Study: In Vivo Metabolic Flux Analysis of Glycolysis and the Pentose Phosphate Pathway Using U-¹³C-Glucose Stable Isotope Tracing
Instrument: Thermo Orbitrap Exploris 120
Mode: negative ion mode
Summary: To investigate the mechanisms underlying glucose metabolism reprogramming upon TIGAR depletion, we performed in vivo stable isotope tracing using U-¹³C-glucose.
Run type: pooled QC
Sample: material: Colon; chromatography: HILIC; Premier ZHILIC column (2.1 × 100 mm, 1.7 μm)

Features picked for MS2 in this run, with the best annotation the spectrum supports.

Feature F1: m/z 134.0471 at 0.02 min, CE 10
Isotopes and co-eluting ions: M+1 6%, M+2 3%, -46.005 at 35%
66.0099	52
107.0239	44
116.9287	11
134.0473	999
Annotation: The ion is C5H4N5-.

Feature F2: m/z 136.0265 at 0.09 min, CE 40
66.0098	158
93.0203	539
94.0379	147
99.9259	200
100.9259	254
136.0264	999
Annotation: The ion is C4H2N5O-.

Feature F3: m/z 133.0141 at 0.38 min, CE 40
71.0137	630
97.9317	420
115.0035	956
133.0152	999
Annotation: The ion is C4H5O5-.
Peak assignments: m/z 133.0152 C4H5O5- (precursor); m/z 115.0035 C4H3O4- (loss of H2O); m/z 71.0137 C3H3O2- (loss of CH2O3)

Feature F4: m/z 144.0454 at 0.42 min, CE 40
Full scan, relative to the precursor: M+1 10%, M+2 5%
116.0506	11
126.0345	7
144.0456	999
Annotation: Likely formula C9H7NO ([M-H]-, ion C9H6NO-).
Peak assignments: m/z 144.0456 C9H6NO- (precursor); m/z 116.0506 C8H6N- (loss of CO)
Chance of each structure for C9H7NO [M-H]-: Indole-3-carboxaldehyde, O=Cc1c[nH]c2ccccc12 32%; none of these 68%

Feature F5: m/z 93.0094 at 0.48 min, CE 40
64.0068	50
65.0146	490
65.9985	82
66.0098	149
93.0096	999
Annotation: Likely formula C4H2N2O ([M-H]-, ion C4HN2O-).
Peak assignments: m/z 93.0096 C4HN2O- (precursor); m/z 65.9985 C3NO- (loss of HCN); m/z 65.0146 C3HN2- (loss of CO); m/z 64.0068 C3N2-•
Chance of each structure for C4H2N2O [M-H]-: 2-(hydroxymethylidene)propanedinitrile, N#CC(C#N)=CO 40%; none of these 60%

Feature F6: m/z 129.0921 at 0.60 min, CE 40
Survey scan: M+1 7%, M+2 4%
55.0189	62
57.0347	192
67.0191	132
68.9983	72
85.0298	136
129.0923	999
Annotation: Likely formula C7H14O2 ([M-H]-, ion C7H13O2-). Likely class: Fatty Acyls.
Peak assignments: m/z 129.0923 C7H13O2- (precursor); m/z 85.0298 C4H5O2- (loss of C3H8); m/z 67.0191 C4H3O- (loss of C3H10O); m/z 57.0347 C3H5O- (loss of C4H8O); m/z 55.0189 C3H3O- (loss of C4H10O)

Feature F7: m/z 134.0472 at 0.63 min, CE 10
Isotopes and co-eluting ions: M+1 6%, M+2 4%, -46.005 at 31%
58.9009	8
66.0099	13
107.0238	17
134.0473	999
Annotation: The ion is C5H4N5-.

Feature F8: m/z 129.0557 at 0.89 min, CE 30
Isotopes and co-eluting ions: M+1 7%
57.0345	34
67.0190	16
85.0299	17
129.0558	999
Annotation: The ion is C6H9O3-.
Peak assignments: m/z 129.0558 C6H9O3- (precursor); m/z 85.0299 C4H5O2- (loss of C2H4O); m/z 67.0190 C4H3O- (loss of C2H6O2); m/z 57.0345 C3H5O- (loss of C3H4O2)

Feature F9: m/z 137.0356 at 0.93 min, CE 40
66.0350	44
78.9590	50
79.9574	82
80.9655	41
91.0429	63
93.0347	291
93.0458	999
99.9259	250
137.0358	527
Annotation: Likely formula C6H6N2O2 ([M-H]-, ion C6H5N2O2-).
Peak assignments: m/z 137.0358 C6H5N2O2- (precursor); m/z 93.0458 C5H5N2- (loss of CO2); m/z 66.0350 C4H4N- (loss of C2HNO2)
Chance of each structure for C6H6N2O2 [M-H]-: Urocanic acid, O=C(O)C=Cc1cnc[nH]1 18%; 2-aminonicotinic acid, Nc1ncccc1C(=O)O 8%; 6-aminonicotinic acid, Nc1ccc(C(=O)O)cn1 3%; none of these 71%

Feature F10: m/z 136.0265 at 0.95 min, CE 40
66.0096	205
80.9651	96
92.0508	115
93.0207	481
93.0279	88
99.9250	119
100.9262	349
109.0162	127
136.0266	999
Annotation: The ion is C4H2N5O-.

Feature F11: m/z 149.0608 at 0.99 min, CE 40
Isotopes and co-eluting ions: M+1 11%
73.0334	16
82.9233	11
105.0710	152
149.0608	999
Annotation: Likely formula C9H10O2 ([M-H]-, ion C9H9O2-).
Peak assignments: m/z 149.0608 C9H9O2- (precursor); m/z 105.0710 C8H9- (loss of CO2)
Chance of each structure for C9H10O2 [M-H]-: Hydratropic acid, CC(C(=O)O)c1ccccc1 11%; 2,4-dimethylbenzoic acid, Cc1ccc(C(=O)O)c(C)c1 8%; 4-methylcyclohepta-1,3,6-triene-1-carboxylic acid, CC1=CC=C(C(=O)O)C=CC1 4%; 3,4-Dimethylbenzoic acid, Cc1ccc(C(=O)O)cc1C 4%; 2,5-dimethylbenzoic acid, Cc1ccc(C)c(C(=O)O)c1 3%; none of these 70%

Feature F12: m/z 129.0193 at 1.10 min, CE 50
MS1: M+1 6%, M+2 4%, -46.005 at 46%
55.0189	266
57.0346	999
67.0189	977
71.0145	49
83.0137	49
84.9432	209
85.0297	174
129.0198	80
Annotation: The ion is C5H5O4-.
Peak assignments: m/z 129.0198 C5H5O4- (precursor); m/z 85.0297 C4H5O2- (loss of CO2); m/z 83.0137 C4H3O2- (loss of CH2O2); m/z 71.0145 C3H3O2- (loss of C2H2O2); m/z 67.0189 C4H3O- (loss of CH2O3); m/z 57.0346 C3H5O- (loss of C2O3); m/z 55.0189 C3H3O- (loss of C2H2O3)

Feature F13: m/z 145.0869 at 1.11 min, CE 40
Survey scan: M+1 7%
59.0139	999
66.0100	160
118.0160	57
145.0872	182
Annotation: Likely formula C7H14O3 ([M-H]-, ion C7H13O3-).
Peak assignments: m/z 145.0872 C7H13O3- (precursor); m/z 59.0139 C2H3O2- (loss of C5H10O)

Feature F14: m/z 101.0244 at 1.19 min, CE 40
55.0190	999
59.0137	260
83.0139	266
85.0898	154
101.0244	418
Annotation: The ion is C4H5O3-.
Peak assignments: m/z 101.0244 C4H5O3- (precursor); m/z 83.0139 C4H3O2- (loss of H2O); m/z 59.0137 C2H3O2- (loss of C2H2O); m/z 55.0190 C3H3O- (loss of CH2O2)

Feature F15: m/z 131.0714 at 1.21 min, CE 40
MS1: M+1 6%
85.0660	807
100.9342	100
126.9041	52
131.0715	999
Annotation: The ion is C6H11O3-.
Peak assignments: m/z 131.0715 C6H11O3- (precursor); m/z 85.0660 C5H9O- (loss of CH2O2)

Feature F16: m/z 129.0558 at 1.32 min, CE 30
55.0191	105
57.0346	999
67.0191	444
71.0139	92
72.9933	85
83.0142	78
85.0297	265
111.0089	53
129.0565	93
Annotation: The ion is C6H9O3-.
Peak assignments: m/z 129.0565 C6H9O3- (precursor); m/z 85.0297 C4H5O2- (loss of C2H4O); m/z 83.0142 C4H3O2- (loss of C2H6O); m/z 72.9933 C2HO3- (loss of C4H8); m/z 71.0139 C3H3O2- (loss of C3H6O); m/z 67.0191 C4H3O- (loss of C2H6O2); m/z 57.0346 C3H5O- (loss of C3H4O2); m/z 55.0191 C3H3O- (loss of C3H6O2)

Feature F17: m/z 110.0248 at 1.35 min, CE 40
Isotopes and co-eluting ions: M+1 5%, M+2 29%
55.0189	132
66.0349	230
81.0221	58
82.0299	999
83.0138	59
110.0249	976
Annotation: Likely formula C5H5NO2 ([M-H]-, ion C5H4NO2-).
Peak assignments: m/z 110.0249 C5H4NO2- (precursor); m/z 83.0138 C4H3O2- (loss of HCN); m/z 82.0299 C4H4NO- (loss of CO); m/z 66.0349 C4H4N- (loss of CO2); m/z 55.0189 C3H3O- (loss of C2HNO)
Chance of each structure for C5H5NO2 [M-H]-: 5-hydroxy-1H-pyrrole-2-carbaldehyde, O=Cc1ccc(O)[nH]1 12%; 4-hydroxy-1H-pyrrole-2-carbaldehyde, O=Cc1cc(O)c[nH]1 11%; 4-hydroxy-1H-pyrrole-3-carbaldehyde, O=Cc1c[nH]cc1O 7%; 2,5-Dihydroxypyridine, Oc1ccc(O)nc1 7%; 3-hydroxy-1H-pyrrole-2-carbaldehyde, O=Cc1[nH]ccc1O 5%; none of these 58%

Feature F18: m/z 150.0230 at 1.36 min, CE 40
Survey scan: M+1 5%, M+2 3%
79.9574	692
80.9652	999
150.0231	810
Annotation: Likely formula C4H9NO3S ([M-H]-, ion C4H8NO3S-). Likely class: Organic sulfonic acids and derivatives.
Peak assignments: m/z 150.0231 C4H8NO3S- (precursor); m/z 80.9652 HO3S- (loss of C4H7N)
Chance of each structure for C4H9NO3S [M-H]-: 2-(ethylideneamino)ethanesulfonic acid, CC=NCCS(=O)(=O)O 23%; 1-(ethenylamino)ethanesulfonic acid, C=CNC(C)S(=O)(=O)O 21%; pyrrolidine-2-sulfonic acid, O=S(=O)(O)C1CCCN1 7%; none of these 49%

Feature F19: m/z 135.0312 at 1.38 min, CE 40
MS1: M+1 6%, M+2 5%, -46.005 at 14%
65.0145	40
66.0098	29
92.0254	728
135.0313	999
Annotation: The ion is C5H3N4O-. Likely class: Imidazopyrimidines.
Peak assignments: m/z 135.0313 C5H3N4O- (precursor); m/z 92.0254 C4H2N3- (loss of HNCO); m/z 65.0145 C3HN2- (loss of C2H2N2O)

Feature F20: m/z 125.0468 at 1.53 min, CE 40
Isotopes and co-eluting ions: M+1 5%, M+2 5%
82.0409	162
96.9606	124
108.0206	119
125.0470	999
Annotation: Likely formula C4H6N4O ([M-H]-, ion C4H5N4O-).
Peak assignments: m/z 125.0470 C4H5N4O- (precursor); m/z 108.0206 C4H2N3O- (loss of NH3); m/z 82.0409 C3H4N3- (loss of HNCO)
Chance of each structure for C4H6N4O [M-H]-: 5-Aminoimidazole-4-carboxamide, NC(=O)c1nc[nH]c1N 32%; 5-amino-1H-pyrazole-4-carboxamide, NC(=O)c1cn[nH]c1N 3%; none of these 65%
